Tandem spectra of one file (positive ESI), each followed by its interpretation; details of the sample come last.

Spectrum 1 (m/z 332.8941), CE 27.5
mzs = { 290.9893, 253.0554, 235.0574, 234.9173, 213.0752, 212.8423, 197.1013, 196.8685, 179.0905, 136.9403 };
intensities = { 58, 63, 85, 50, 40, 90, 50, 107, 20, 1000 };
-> Unknown.

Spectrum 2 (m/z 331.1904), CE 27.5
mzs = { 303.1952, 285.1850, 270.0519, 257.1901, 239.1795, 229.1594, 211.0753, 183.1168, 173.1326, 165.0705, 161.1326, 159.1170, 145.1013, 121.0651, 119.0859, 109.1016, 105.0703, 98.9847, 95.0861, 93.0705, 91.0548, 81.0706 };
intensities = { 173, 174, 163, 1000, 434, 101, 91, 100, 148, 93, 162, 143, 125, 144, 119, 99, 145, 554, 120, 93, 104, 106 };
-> Composition C20H27O4+; not identified further.

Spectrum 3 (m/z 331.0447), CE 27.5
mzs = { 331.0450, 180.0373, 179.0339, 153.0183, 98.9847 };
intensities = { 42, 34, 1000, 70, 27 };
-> Fragment formulas: 179.0339 C9H7O4+, 153.0183 C7H5O4+. Ion C16H11O8+, likely [M+H]+ of C16H10O8; structure open.

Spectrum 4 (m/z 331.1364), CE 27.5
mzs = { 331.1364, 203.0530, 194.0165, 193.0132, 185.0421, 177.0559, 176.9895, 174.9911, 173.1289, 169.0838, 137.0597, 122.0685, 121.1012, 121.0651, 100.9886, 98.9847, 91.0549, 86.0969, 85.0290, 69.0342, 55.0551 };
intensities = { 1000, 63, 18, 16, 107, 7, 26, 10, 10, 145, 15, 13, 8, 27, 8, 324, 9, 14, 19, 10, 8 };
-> Ion C13H24NaO8+, likely [M+Na]+ of C13H24O8; structure open.

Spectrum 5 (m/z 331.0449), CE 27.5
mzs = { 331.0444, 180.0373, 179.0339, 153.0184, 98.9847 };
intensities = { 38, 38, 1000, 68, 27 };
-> Peaks explained: 179.0339 C9H7O4+, 153.0184 C7H5O4+. Composition C16H11O8+; not identified further.

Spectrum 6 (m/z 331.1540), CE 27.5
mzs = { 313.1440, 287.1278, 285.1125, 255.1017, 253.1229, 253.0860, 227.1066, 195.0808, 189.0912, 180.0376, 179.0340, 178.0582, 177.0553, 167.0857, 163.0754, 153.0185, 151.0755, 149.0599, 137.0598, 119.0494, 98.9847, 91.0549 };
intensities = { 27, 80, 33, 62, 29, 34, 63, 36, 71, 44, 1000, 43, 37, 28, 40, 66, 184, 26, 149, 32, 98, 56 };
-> Composition C19H23O5+; not identified further.

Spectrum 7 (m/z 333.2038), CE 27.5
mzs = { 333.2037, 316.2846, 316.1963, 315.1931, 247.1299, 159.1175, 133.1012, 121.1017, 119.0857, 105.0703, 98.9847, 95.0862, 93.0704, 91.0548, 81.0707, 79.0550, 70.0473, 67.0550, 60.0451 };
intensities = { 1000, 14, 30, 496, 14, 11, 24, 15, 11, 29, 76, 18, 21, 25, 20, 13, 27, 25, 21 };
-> Main product ions: 315.1931 C18H28NaO3+, 105.0703 C8H9+, 91.0548 C7H7+, 67.0550 C5H7+. Ion C18H30NaO4+, likely [M+Na]+ of C18H30O4; structure open.

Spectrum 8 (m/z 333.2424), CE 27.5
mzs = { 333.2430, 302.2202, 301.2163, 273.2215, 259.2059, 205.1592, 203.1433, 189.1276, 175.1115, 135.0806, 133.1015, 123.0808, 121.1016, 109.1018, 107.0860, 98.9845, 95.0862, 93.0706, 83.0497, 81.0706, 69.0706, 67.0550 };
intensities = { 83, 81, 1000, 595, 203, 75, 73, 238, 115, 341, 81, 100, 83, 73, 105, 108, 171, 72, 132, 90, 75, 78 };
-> Composition C21H33O3+; not identified further.

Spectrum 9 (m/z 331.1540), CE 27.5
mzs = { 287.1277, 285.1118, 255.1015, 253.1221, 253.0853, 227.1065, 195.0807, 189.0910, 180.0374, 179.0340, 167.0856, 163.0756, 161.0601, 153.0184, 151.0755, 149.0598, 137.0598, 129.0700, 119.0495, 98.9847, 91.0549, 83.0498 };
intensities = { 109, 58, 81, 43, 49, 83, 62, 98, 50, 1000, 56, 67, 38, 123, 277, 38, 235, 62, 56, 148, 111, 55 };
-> Peaks explained: 179.0340 C9H7O4+, 151.0755 C9H11O2+, 137.0598 C8H9O2+. Composition C19H23O5+; not identified further.

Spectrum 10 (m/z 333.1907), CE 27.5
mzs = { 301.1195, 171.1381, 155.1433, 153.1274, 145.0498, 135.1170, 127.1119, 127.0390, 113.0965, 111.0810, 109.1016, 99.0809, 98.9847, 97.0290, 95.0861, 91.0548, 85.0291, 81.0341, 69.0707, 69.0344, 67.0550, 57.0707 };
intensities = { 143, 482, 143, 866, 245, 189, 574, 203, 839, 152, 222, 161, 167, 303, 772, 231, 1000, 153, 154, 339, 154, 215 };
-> Main product ions: 153.1274 C10H17O+, 113.0965 C7H13O+, 85.0291 C4H5O2+. Composition C16H29O7+; not identified further.

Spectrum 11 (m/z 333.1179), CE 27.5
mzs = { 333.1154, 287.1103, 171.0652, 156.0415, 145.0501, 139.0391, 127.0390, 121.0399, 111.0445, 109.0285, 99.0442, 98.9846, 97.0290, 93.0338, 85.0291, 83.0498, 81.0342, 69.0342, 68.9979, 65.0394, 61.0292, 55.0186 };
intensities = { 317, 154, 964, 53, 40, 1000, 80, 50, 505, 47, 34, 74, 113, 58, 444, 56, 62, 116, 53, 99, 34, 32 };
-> Ion C14H21O9+, likely [M+H]+ of C14H20O9; structure open.
Ranked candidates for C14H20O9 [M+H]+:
Koaburaside, COc1cc(OC2OC(CO)C(O)C(O)C2O)cc(OC)c1O (0.07)
Leonuriside A, COc1cc(O)cc(OC)c1OC1OC(CO)C(O)C(O)C1O (0.03)
none of these (0.90)

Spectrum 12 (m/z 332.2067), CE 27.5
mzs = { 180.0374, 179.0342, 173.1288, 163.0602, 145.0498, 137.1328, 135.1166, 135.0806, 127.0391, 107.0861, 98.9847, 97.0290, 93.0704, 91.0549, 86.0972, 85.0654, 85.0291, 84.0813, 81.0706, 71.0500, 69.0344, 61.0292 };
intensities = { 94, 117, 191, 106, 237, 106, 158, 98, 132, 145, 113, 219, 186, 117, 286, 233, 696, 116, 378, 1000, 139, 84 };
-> Composition C16H30NO6+; not identified further.

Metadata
Organism listed for the study: Persicaria chinensis
Mass spectrometer: Q Exactive
Data set: Reference metabolome of Persicaria chinensis, several tissues, redundant spectra removed
